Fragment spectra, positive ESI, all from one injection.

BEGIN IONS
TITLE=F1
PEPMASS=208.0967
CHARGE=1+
108.0445 100 C6H6NO+
135.0442 66 C8H7O2+
180.1021 65 C10H14NO2+
101.0599 65 C5H9O2+
208.0965 45 precursor
131.0857 45 C10H11+
120.0810 43 C8H10N+
149.0963 39 C10H13O+
122.0602 34 C7H8NO+
55.0546 34 C4H7+
84.9598 31
162.0910 25 C10H12NO+
150.0915 22 C9H12NO+
191.1068 21
133.0650 19 C9H9O+
83.0492 19 C5H7O+
80.0496 19 C5H6N+
148.0757 18 C9H10NO+
121.0649 18 C8H9O+
121.1013 18 C9H13+
145.1013 17
163.1118 17
143.9971 16
107.0857 15 C8H11+
167.1068 13
93.0700 12 C7H9+
136.0477 11
71.0493 11 C4H7O+
161.0963 10
191.0701 10 C11H11O3+
79.0543 10 C6H7+
151.0392 9 C8H7O3+
105.0701 9 C8H9+
167.0704 8 C9H11O3+
102.9704 8
147.0807 8 C10H11O+
END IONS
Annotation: Ion formula C11H14NO3+; adduct and structure open. tR 2.6 min.
Candidates, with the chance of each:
6% 5-[2-formyl-5-(hydroxymethyl)pyrrol-1-yl]pentanoic acid, O=Cc1ccc(CO)n1CCCCC(=O)O as [M+H-H2O]+ (in silico)
6% CC(C)C1C(=O)OCc2ccc(C=O)n21 as [M+H]+
3% CC(CC(=O)O)Cn1c(C=O)ccc1CO as [M+H-H2O]+ (in silico)
85% other

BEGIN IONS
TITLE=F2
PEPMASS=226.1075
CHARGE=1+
180.1020 100 C10H14NO2+
191.1068 74
208.0967 60 C11H14NO3+
226.1074 40 precursor
108.0445 34 C6H6NO+
101.0598 28 C5H9O2+
209.1169 21
163.1118 21
150.0914 20 C9H12NO+
184.0968 19 C9H14NO3+
135.0443 18 C8H7O2+
80.0496 13 C5H6N+
55.0546 11 C4H7+
122.0601 10 C7H8NO+
151.0730 10
145.1013 10
162.0910 10 C10H12NO+
149.0962 10 C10H13O+
131.0857 9 C10H11+
167.1066 9 C10H15O2+
165.0898 9
120.0809 8 C8H10N+
166.0497 8 C8H8NO3+
173.0964 8
83.0492 8 C5H7O+
57.0702 8 C4H9+
121.1012 7 C9H13+
207.0658 7
139.0745 7 C8H11O2+
163.0735 6
85.0649 6 C5H9O+
161.0963 6
119.0858 6 C9H11+
181.1052 6
148.0755 6 C9H10NO+
133.0650 5 C9H9O+
END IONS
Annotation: Likely formula C11H15NO4 ([M+H]+, ion C11H16NO4+). tR 2.8 min.
Candidates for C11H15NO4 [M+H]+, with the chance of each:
11% 5-[2-formyl-5-(hydroxymethyl)pyrrol-1-yl]pentanoic acid, O=Cc1ccc(CO)n1CCCCC(=O)O (in silico)
89% other

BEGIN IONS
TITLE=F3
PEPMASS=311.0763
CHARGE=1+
205.0861 100 C12H13O3+
260.0808 91
242.0700 87
249.0758 85 C13H13O5+
195.0290 65 C9H7O5+
293.2115 59
249.1070 57
176.0594 56
261.0395 53 C13H9O6+
81.0336 45 C5H5O+
237.0395 39 C11H9O6+
219.0653 31 C12H11O4+
203.0707 25 C12H11O3+
193.0495 24 C10H9O4+
287.0886 20
150.0914 20
257.0817 19
194.0698 19
251.0549 19 C12H11O6+
270.0663 19
233.0452 18 C12H9O5+
237.1243 18
271.0241 17
221.0813 14 C12H13O4+
158.0488 13
288.0760 13
207.0651 13 C11H11O4+
240.9671 13
265.1091 12
293.0651 12 C14H13O7+
191.0705 11 C11H11O3+
189.0544 11 C11H9O3+
275.0918 11
81.0701 10 C6H9+
95.0855 9 C7H11+
229.0864 9
END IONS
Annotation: Ion formula C14H15O8+; adduct and structure open. tR 2.8 min.

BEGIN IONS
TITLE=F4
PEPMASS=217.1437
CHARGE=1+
121.1013 100 C9H13+
185.1174 71 C10H17O3+
167.1068 53 C10H15O2+
81.0700 41 C6H9+
149.0963 27 C10H13O+
93.0699 21 C7H9+
123.1169 19 C9H15+
79.0543 19 C6H7+
158.0603 17
67.0544 16 C5H7+
189.0544 14
95.0856 13 C7H11+
139.1120 13 C9H15O+
125.0601 10
176.9721 10
141.0660 10
199.1126 10
189.0900 10
107.0857 8 C8H11+
131.0860 7 C10H11+
135.0804 7 C9H11O+
181.1223 7 C11H17O2+
86.0965 7
175.0743 7
171.1171 7
122.1045 6
91.0542 6 C7H7+
97.0650 6 C6H9O+
111.0441 6 C6H7O2+
69.0700 5 C5H9+
194.9832 5
161.0961 5
62.0603 5
153.0908 5 C9H13O2+
159.0652 5
123.0802 5 C8H11O+
END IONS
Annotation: Likely formula C11H20O4 ([M+H]+, ion C11H21O4+). tR 2.7 min.

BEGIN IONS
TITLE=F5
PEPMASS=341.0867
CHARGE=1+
249.0396 100 C12H9O6+
233.0809 52 C13H13O4+
221.0447 49 C11H9O5+
217.0860 49 C13H13O3+
205.0499 27 C11H9O4+
193.0498 26 C10H9O4+
205.0859 25 C12H13O3+
279.0865 21 C14H15O6+
261.0762 21 C14H13O5+
215.0704 19 C13H11O3+
277.0708 17 C14H13O6+
204.0783 17 C12H12O3+•
259.0605 16 C14H11O5+
86.0965 12
295.0810 11 C14H15O7+
189.0911 10 C12H13O2+
191.0703 9 C11H11O3+
116.0706 9
231.0652 9 C13H11O4+
323.0756 8 C15H15O8+
250.0428 8
231.0294 8 C12H7O5+
243.0655 8 C14H11O4+
177.0548 7 C10H9O3+
298.2745 7
305.0658 6 C15H13O7+
252.1599 6
97.1014 6 C7H13+
203.0701 5 C12H11O3+
203.0342 5 C11H7O4+
177.0907 5 C11H13O2+
60.0447 5
187.0753 5 C12H11O2+
83.0856 5 C6H11+
234.0845 5
199.1813 5
END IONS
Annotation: Level 4: C15H16O9 | [M+H]+. tR 2.6 min.

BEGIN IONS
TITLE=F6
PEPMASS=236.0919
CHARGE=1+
236.0915 100 precursor
191.0940 8 C11H13NO2+•
162.0913 8 C10H12NO+
192.1020 8 C11H14NO2+
190.0862 7 C11H12NO2+
208.0969 5 C11H14NO3+
218.0806 4 C12H12NO3+
172.0757 4 C11H10NO+
146.0965 3 C10H12N+
134.0966 3 C9H12N+
217.0856 3
191.0703 3 C11H11O3+
144.0809 3 C10H10N+
94.0651 2 C6H8N+
193.0495 2 C10H9O4+
80.0495 2 C5H6N+
174.0912 2 C11H12NO+
151.0390 2 C8H7O3+
118.0651 2 C8H8N+
161.0599 2 C10H9O2+
97.0649 2 C6H9O+
164.1071 1 C10H14NO+
217.0506 1
175.0755 1 C11H11O2+
133.0889 1 C9H11N+•
146.0602 1 C9H8NO+
189.0907 1
106.0653 1 C7H8N+
108.0445 1 C6H6NO+
190.0633 1 C11H10O3+•
132.0811 1 C9H10N+
200.0709 1 C12H10NO2+
149.0598 1 C9H9O2+
161.0963 1 C11H13O+
134.0603 1 C8H8NO+
79.0542 1 C6H7+
END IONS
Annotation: Likely formula C12H13NO4 ([M+H]+, ion C12H14NO4+). tR 2.8 min.

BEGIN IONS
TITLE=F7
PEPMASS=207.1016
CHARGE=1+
135.0442 100 C8H7O2+
133.0650 29 C9H9O+
84.9598 16
207.0989 13
161.0961 13 C11H13O+
171.0805 10 C12H11O+
143.9969 9
189.0909 9 C12H13O2+
147.0807 7 C10H11O+
143.0857 5 C11H11+
145.0649 5 C10H9O+
136.0476 5
END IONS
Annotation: Ion formula C12H15O3+; adduct and structure open. tR 2.6 min.

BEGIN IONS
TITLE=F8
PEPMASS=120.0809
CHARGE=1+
120.0809 100 precursor
92.0496 36 C6H6N+
93.0700 29 C7H9+
103.0543 19 C8H7+
91.0543 12 C7H7+
79.0543 10 C6H7+
65.0388 5 C5H5+
95.0492 3
55.0546 2 C4H7+
105.0700 2
53.0390 2 C4H5+
END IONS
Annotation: Ion formula C8H10N+; adduct and structure open. tR 2.8 min.

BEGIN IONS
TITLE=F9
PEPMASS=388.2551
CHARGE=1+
89.0598 100 C4H9O2+ (piece *CCOCCO)
133.0861 59 C6H13O3+ (piece *CCOCCOCCO)
371.2274 21 C16H35O9+
177.1124 16 C8H17O4+ (piece *CCOCCOCCOCCO)
END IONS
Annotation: C16H34O9, seen as [M+NH4]+; assigned to Octaethylene glycol, OCCOCCOCCOCCOCCOCCOCCOCCO. Class: Organooxygen compounds. tR 2.7 min.
Candidates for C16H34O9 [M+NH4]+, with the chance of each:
90% Octaethylene glycol, OCCOCCOCCOCCOCCOCCOCCOCCO
10% other

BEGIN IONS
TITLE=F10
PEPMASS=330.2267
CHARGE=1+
116.1071 100 C6H14NO+
330.2276 50 precursor
123.1169 28 C9H15+
76.0758 10 C3H10NO+
86.0965 7 C5H12N+
81.0700 7 C6H9+
185.1649 6
115.0390 5 C5H7O3+
84.0808 4 C5H10N+
142.1228 4 C8H16NO+
72.0809 4 C4H10N+
END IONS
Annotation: Likely formula C17H31NO5 ([M+H]+, ion C17H32NO5+). Class: Fatty Acyls. tR 2.7 min.
Candidates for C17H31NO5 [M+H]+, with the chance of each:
9% COCCN1C(C)(C)CC(OC(=O)CCCC(=O)O)CC1(C)C (in silico)
6% COCCN1C(C)(C)CC(OC(=O)CCC(=O)OC)CC1(C)C (in silico)
85% other

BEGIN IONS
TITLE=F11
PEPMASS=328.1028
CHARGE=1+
219.0654 100 C12H11O4+
247.0603 29 C13H11O5+
293.0659 27 C14H13O7+
265.0710 23 C13H13O6+
136.0759 14
191.0704 12 C11H11O3+
220.0687 7
END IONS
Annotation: Ion formula C14H18NO8+; adduct and structure open. tR 2.6 min.

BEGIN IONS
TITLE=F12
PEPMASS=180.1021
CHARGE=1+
180.1020 100 precursor
80.0495 28 C5H6N+
120.0445 25 C7H6NO+
163.0753 22 C10H11O2+
150.0914 19 C9H12NO+
121.1013 18 C9H13+
95.0492 18 C6H7O+
139.0390 17
135.0808 14 C9H11O+
56.9651 13
101.0598 13 C5H9O2+
93.0700 13 C7H9+
107.0856 11 C8H11+
121.0648 10 C8H9O+
57.0702 9 C4H9+
79.0543 9 C6H7+
152.1070 9 C9H14NO+
161.0597 7
139.0753 7 C8H11O2+
55.0546 7 C4H7+
83.0492 7 C5H7O+
81.0699 6 C6H9+
139.1118 6
149.0962 6
116.0020 5
138.0913 5 C8H12NO+
138.0551 5 C7H8NO2+
97.9914 5
95.0856 5 C7H11+
157.0591 5
153.0912 5 C9H13O2+
137.0600 4 C8H9O2+
94.0653 4 C6H8N+
124.0394 4 C6H6NO2+
152.0704 4 C8H10NO2+
162.0527 4
END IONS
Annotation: Ion formula C10H14NO2+; adduct and structure open. tR 2.8 min.

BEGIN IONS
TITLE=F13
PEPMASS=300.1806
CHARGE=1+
265.1435 100 C15H21O4+
151.0729 60
143.0944 45
247.1328 43 C15H19O3+
259.0596 35
123.1169 28 C9H15+
81.0700 27 C6H9+
217.1243 27
95.0856 25 C7H11+
216.1229 25 C10H18NO4+
193.1386 20
135.0805 19 C9H11O+
57.0702 19 C4H9+
203.1067 19 C13H15O2+
229.1221 17 C15H17O2+
202.1080 16 C9H16NO4+
69.0700 16 C5H9+
85.0649 16 C5H9O+
175.0749 15
97.1013 14 C7H13+
187.1115 14 C13H15O+
139.0736 14
109.1013 14 C8H13+
133.0648 13 C9H9O+
161.0958 13 C11H13O+
105.0700 12 C8H9+
119.0857 12 C9H11+
71.0858 12 C5H11+
165.0913 12 C10H13O2+
159.1164 11 C12H15+
283.1050 11
266.1472 11
201.1277 11 C14H17O+
240.0883 11
175.1117 10 C12H15O+
83.0856 10 C6H11+
END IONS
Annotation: Ion formula C15H26NO5+; adduct and structure open. tR 2.6 min.

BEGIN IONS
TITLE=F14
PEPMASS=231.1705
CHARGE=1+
120.0576 100 C8H8O+•
123.1170 86 C9H15+
58.0655 75 C3H8N+
122.0546 60
57.0702 45 C4H9+
102.0551 41 C4H8NO2+
214.1439 41 C11H20NO3+
125.0234 41 C6H5O3+
81.0700 31 C6H9+
80.0263 26 C5H4O+•
196.1334 21 C11H18NO2+
86.0965 21 C5H12N+
82.0233 15
102.0915 15 C5H12NO+
186.1127 14 C9H16NO3+
85.0649 14 C5H9O+
203.0695 14
191.1067 13
124.1203 13
120.0812 11 C8H10N+
175.0757 10
62.0603 10 C2H8NO+
121.0603 9
67.0545 9 C5H7+
172.0971 9 C8H14NO3+
88.0758 9 C4H10NO+
140.1440 9 C9H18N+
191.0703 9
213.0915 8
72.0811 8 C4H10N+
176.0235 8
69.0701 7 C5H9+
163.0754 7
214.0516 7
186.0558 7
95.0855 7 C7H11+
END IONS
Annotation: Likely formula C11H19NO3 ([M+NH4]+, ion C11H23N2O3+). tR 2.8 min.

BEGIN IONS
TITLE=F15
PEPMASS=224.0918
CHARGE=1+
206.0812 100 C11H12NO3+
224.0919 32 precursor
178.0863 28 C10H12NO2+
135.0442 26 C8H7O2+
132.0810 25 C9H10N+
134.0966 20 C9H12N+
205.0861 18
159.9693 14
141.9587 11
113.9639 10
184.0969 9
182.0450 7 C8H8NO4+
160.0755 7 C10H10NO+
133.0650 6 C9H9O+
181.0860 6 C10H13O3+
117.0701 6 C9H9+
149.0600 6 C9H9O2+
150.0914 6 C9H12NO+
207.0843 6
163.0742 5
149.0235 5 C8H5O3+
131.9744 5
207.0649 4 C11H11O4+
161.0961 4
END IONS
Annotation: Likely formula C11H13NO4 ([M+H]+, ion C11H14NO4+). tR 2.6 min.

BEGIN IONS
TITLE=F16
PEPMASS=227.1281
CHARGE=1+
191.1068 100 C12H15O2+
163.1118 29 C11H15O+
209.1169 27 C12H17O3+
180.1020 23
227.1256 14 precursor
149.0962 14 C10H13O+
131.0856 12 C10H11+
145.1013 12 C11H13+
208.0968 11
167.1065 11 C10H15O2+
173.0963 11 C12H13O+
108.0444 8
165.0888 8
85.0649 8 C5H9O+
192.1105 7
121.1012 7 C9H13+
101.0598 6 C5H9O2+
181.1052 6
151.0728 5
181.1223 5 C11H17O2+
70.0653 5
150.0908 5
119.0856 5 C9H11+
107.0856 4 C8H11+
END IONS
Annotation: Likely formula C12H18O4 ([M+H]+, ion C12H19O4+). tR 2.8 min.
Candidates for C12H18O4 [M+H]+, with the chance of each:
11% 12-hydroxyjasmonic acid, O=C(O)CC1CCC(=O)C1CC=CCCO
89% other

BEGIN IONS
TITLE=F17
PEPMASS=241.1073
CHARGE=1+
117.0700 100 C9H9+
199.1161 67
181.0861 54 C10H13O3+
195.1014 46 C11H15O3+
177.0911 41 C11H13O2+
163.0754 35 C10H11O2+
135.0806 27 C9H11O+
153.0912 25 C9H13O2+
205.0861 20 C12H13O3+
81.0336 19 C5H5O+
199.0969 18 C10H15O4+
182.0449 17
149.0963 15 C10H13O+
119.0856 14 C9H11+
198.1127 14
223.0958 13 C12H15O4+
200.1184 11
241.1055 11 precursor
131.0857 11 C10H11+
107.0857 11 C8H11+
93.0700 10 C7H9+
157.0498 9 C7H9O4+
121.0650 9 C8H9O+
151.0731 9
223.1310 8
159.0807 7 C11H11O+
177.1270 7
91.0543 7 C7H7+
182.0898 7
121.1013 7 C9H13+
83.0492 6 C5H7O+
111.0443 6 C6H7O2+
118.0736 6
154.0947 6
139.0744 5
81.0700 5 C6H9+
END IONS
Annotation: Likely formula C12H16O5 ([M+H]+, ion C12H17O5+). tR 2.6 min.
Candidates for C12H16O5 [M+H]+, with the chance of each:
18% 2-carboxyethyl-5-furanpentanoic acid, O=C(O)CCCCc1ccc(CCC(=O)O)o1
4% 3-methyl-5-carboxypropyl-2-furanpropanoic acid, Cc1cc(CCCC(=O)O)oc1CCC(=O)O
78% other

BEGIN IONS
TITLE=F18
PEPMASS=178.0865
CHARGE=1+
178.0863 100 precursor
160.0757 42 C10H10NO+
161.0598 35 C10H9O2+
119.0493 31 C8H7O+
133.0650 26 C9H9O+
135.0204 18
58.0655 14 C3H8N+
150.0914 12 C9H12NO+
149.1073 12
91.0543 9 C7H7+
105.0700 8 C8H9+
56.9651 8
149.0598 7 C9H9O2+
126.0151 6
151.0755 6 C9H11O2+
136.0757 6 C8H10NO+
119.0856 5 C9H11+
133.1014 5
97.9914 5
160.0388 4
135.0443 4 C8H7O2+
159.0804 4
116.0020 4
113.0254 3
132.0810 3 C9H10N+
117.0699 3 C9H9+
122.0306 3
136.0397 3 C7H6NO2+
137.0600 3 C8H9O2+
147.0444 3 C9H7O2+
109.0648 3 C7H9O+
161.0956 3
88.0218 3
95.0492 3 C6H7O+
121.0649 3 C8H9O+
138.0553 3 C7H8NO2+
END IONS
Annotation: Ion formula C10H12NO2+; adduct and structure open. Possibly an in-source product of F15. tR 2.6 min.

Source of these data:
Source: Alternaria
Mass spectrometer: Q Exactive
Method: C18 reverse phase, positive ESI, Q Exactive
Material: fungal culture extract
Extract: ethyl acetate
Time: 3 weeks
Data set: Chemical and Genetic Fungal Diversity
Accession: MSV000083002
